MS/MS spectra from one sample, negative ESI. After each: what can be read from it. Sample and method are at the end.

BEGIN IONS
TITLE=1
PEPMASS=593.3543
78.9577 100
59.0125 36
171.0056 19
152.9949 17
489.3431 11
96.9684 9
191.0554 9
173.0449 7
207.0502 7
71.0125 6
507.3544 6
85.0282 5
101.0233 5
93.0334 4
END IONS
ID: No annotation. CE 27.5.

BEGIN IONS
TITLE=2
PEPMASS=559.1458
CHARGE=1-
559.1454 100 C27H27O13- precursor
270.0168 49
242.0215 41
298.0118 23
396.0847 22 C21H16O8-•
241.0139 21
214.0266 15
245.0087 15
59.0125 12
271.0231 10
397.0915 8
299.0186 8
186.0315 7 C11H6O3-•
243.0259 3
END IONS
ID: Ion C27H27O13-, likely [M-H]- of C27H28O13; structure open. CE 27.5.

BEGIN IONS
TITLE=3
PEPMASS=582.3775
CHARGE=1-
283.2640 100 C18H35O2-
508.3404 60 C25H51NO7P- (C3H6O2 lost)
59.0125 23
78.9577 23
284.2672 11
224.0689 10 C7H15NO5P-
509.3440 9
END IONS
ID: C26H54NO7P, seen as [M+CH3COO]-: LPC 18:0. (lysophosphatidylcholine). CE 27.5.

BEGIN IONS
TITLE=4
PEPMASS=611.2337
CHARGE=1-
135.0441 100
179.0342 78
611.2298 19 C29H30F3N8O4- precursor
191.0555 14 C6H6F3N4-
59.0125 13
431.1920 8
287.1499 7 C13H18F3N4-
78.9578 6
173.0448 5
227.1284 5
83.0126 4
136.0476 4
END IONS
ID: C29H30F3N8O4- fits the precursor and fragments; [M-H]- of C29H31F3N8O4. Structure not assigned. CE 27.5.

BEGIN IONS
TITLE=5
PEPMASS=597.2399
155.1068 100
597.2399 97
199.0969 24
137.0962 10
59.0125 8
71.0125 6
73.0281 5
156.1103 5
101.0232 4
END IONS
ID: Unassigned. CE 27.5.

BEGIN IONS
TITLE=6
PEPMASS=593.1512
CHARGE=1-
284.0326 100 C15H8O6-•
255.0297 75
593.1509 54 C27H29O15- precursor
227.0345 41 C13H7O4-
285.0393 27
256.0346 8
END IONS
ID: Neutral formula C27H30O15 ([M-H]-); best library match kaempferol-3-O-rutinoside, SMILES C1(O)C(O)C(COC2OC(C)C(O)C(O)C2O)OC(Oc2c(-c3ccc(O)cc3)oc3cc(O)cc(O)c3c2=O)C1O. Ambiguous: Kaempferol-3-O-glucosyl(1-2)rhamnoside (CC1OC(Oc2c(-c3ccc(O)cc3)oc3cc(O)cc(O)c3c2=O)C(OC2OC(CO)C(O)C(O)C2O)C(O)C1O) fits too. CE 27.5.

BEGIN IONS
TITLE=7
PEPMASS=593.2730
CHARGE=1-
593.2729 100 C27H46O12P- precursor
78.9577 77
152.9949 70
277.2171 57 C18H29O2-
241.0114 35 C6H10O8P-
96.9684 18
315.0491 11 C9H16O10P-
413.2101 8 C21H34O6P-
278.2204 5
END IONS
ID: Lipid: LPI 18:3 (C27H47O12P, [M-H]-). CE 27.5.

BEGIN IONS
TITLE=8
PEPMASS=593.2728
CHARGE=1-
152.9949 100
593.2731 76 C27H46O12P- precursor
78.9578 74
277.2173 46 C18H29O2-
241.0115 26 C6H10O8P-
315.0485 17 C9H16O10P-
96.9684 14
223.0010 12 C6H8O7P-
END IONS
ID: Fragments are those of a lysophosphatidylinositol. Mass fits LPI 18:3, C27H47O12P, as [M-H]-. CE 27.5.

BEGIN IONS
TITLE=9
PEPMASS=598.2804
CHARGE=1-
272.0889 100 C10H14N3O6-
143.0453 94
128.0343 74
171.1018 63
254.0781 56 C10H12N3O5-
209.1178 53 C12H17O3-
598.2808 37 C28H44N3O9S- precursor
74.0235 26
179.0456 25 C8H7N2O3-
99.0552 22
210.0880 20 C9H12N3O3-
86.0235 14
58.0285 13
146.0451 11 C5H8NO4-
END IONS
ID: Ion C28H44N3O9S-, likely [M-H]- of C28H45N3O9S; structure open. CE 27.5.

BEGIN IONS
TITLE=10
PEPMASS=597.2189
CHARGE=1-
327.1234 100 C12H16FN6O4-
59.0125 51
149.0233 46
165.0549 44
195.0655 41
150.0313 33
375.1445 27 C19H18F3N4O-
312.1013 17
179.0708 16
164.0465 12 C7H6N3O2-
96.9587 11
328.1278 8
121.0285 8
146.0365 6
END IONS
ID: Level 4: C28H29F3N8O4 | [M-H]-. CE 27.5.

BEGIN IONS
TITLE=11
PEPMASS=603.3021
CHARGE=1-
289.1809 100 C18H25O3-
307.1915 66 C18H27O4-
59.0125 47
253.0925 38 C9H17O8-
603.3032 19 C29H47O13- precursor
169.1228 17 C10H17O2-
171.1018 16
71.0125 13
209.1180 13 C12H17O3-
245.1901 11
101.0233 11
89.0231 9
191.1433 8
290.1835 8
END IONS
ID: Ion formula C29H47O13-; adduct and structure open. CE 27.5.

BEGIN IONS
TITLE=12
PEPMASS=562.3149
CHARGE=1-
365.2695 100 C22H37O4-
562.3150 20 C27H49NO9P- precursor
199.1333 18 C11H19O3-
366.2726 13
78.9577 12
279.1965 7 C17H27O3-
347.2590 6 C22H35O3-
END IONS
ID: Ion C27H49NO9P-, likely [M-H]- of C27H50NO9P; structure open. Class: Glycerophospholipids. CE 27.5.

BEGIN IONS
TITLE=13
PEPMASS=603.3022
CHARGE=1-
307.1911 100 C18H27O4-
59.0125 92
209.1178 67 C12H17O3-
253.0923 33 C9H17O8-
289.1806 32 C18H25O3-
71.0125 24
263.2011 21 C17H27O2-
445.2078 19 C21H33O10-
101.0231 16
227.1285 16 C12H19O4-
245.1907 16 C17H25O-
181.1222 15
89.0231 12
165.1275 11
END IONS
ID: Ion formula C29H47O13-; adduct and structure open. CE 27.5.

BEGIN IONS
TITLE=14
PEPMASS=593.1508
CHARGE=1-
284.0325 100 C15H8O6-•
593.1511 70 C27H29O15- precursor
255.0297 61
285.0394 42
227.0345 28 C13H7O4-
256.0354 8
229.0506 5 C13H9O4-
END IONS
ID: Neutral formula C27H30O15 ([M-H]-); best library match kaempferol-3-O-rutinoside, SMILES CC1OC(OCC2OC(Oc3c(-c4ccc(O)cc4)oc4cc(O)cc(O)c4c3=O)C(O)C(O)C2O)C(O)C(O)C1O. Alternative with the same formula: Kaempferol-3-O-glucosyl(1-2)rhamnoside (CC1OC(Oc2c(-c3ccc(O)cc3)oc3cc(O)cc(O)c3c2=O)C(OC2OC(CO)C(O)C(O)C2O)C(O)C1O). CE 27.5.

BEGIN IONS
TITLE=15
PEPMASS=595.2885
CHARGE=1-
152.9948 100
595.2887 77 C27H48O12P- precursor
78.9577 69
279.2328 66 C18H31O2-
241.0115 24 C6H10O8P-
315.0487 15 C9H16O10P-
96.9684 13
223.0008 10 C6H8O7P-
280.2360 7
END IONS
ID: Lipid: LPI 18:2 (C27H49O12P, [M-H]-). The chain is known only by its carbons and double bonds. CE 27.5.

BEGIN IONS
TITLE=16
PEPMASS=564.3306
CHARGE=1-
279.2327 100 C18H31O2-
504.3092 67 C25H47NO7P- (C2H4O2 lost)
78.9577 23
280.2358 9
224.0689 8 C7H15NO5P-
505.3139 8
152.9954 4 C3H6O5P-
END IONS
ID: lysophosphatidylcholine; LPC 18:2; C26H50NO7P; [M+HCOO]-. CE 27.5.

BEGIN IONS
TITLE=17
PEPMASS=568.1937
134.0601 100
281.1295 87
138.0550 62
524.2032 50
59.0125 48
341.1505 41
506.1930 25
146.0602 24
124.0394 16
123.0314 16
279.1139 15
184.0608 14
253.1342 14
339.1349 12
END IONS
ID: Unknown. CE 27.5.

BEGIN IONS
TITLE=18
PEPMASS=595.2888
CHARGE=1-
595.2888 100 C27H48O12P- precursor
78.9577 86
279.2328 78 C18H31O2-
152.9949 69
241.0116 38 C6H10O8P-
96.9684 18
315.0480 11 C9H16O10P-
415.2251 8 C21H36O6P-
280.2364 7
209.1183 4 C12H17O3-
END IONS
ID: lysophosphatidylinositol; LPI 18:2; C27H49O12P; [M-H]-. CE 27.5.

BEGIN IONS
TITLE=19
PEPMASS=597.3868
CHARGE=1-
597.3869 100 C30H53N4O8- precursor
83.0490 41
243.1712 21 C12H23N2O3-
469.3396 15 C24H45N4O5-
81.0333 12 C3H3N3-•
225.1605 10 C12H21N2O2-
199.1810 8 C11H23N2O-
353.2084 7 C18H29N2O5-
191.0554 6 C7H11O6-
100.0755 6
59.0125 5
96.9589 5
71.0125 3
173.0455 3 C7H9O5-
END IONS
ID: Ion C30H53N4O8-, likely [M-H]- of C30H54N4O8; structure open. Class: Fatty Acyls. CE 27.5.
Possible structures for C30H54N4O8 [M-H]- (probability): O=C(O)CCCCC(=O)NCCCCCCNC(=O)CCCCC(=O)NCCCCCCNC(=O)CCCCC(=O)O (in silico), p=0.16; O=C(O)CCCCCNC(=O)CCCCCNC(=O)CCCCCNC(=O)CCCCCNC(=O)CCCCC(=O)O, p=0.07; other, p=0.77

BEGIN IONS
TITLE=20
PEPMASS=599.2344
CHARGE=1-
599.2339 100 C28H30F3N8O4- precursor
59.0125 94
123.0442 56
122.0362 48 C5H4N3O-
227.1284 39
555.2443 27 C27H30F3N8O2- (CO2 lost)
109.0283 19 C4H3N3O-•
71.0125 19
137.0234 15
85.0282 13
108.0206 12
101.0235 9
537.2355 9 C27H28F3N8O- (CH2O3 lost)
581.2233 9 C28H28F3N8O3- (H2O lost)
END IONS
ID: Formula C28H31F3N8O4 ([M-H]-), rings plus double bonds: 16. No structure assigned. CE 27.5.

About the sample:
Study organism: Vachellia farnesiana
Acquired on: Q Exactive
Project: Reference metabolome of Vachellia farnesiana, several tissues, redundant spectra removed
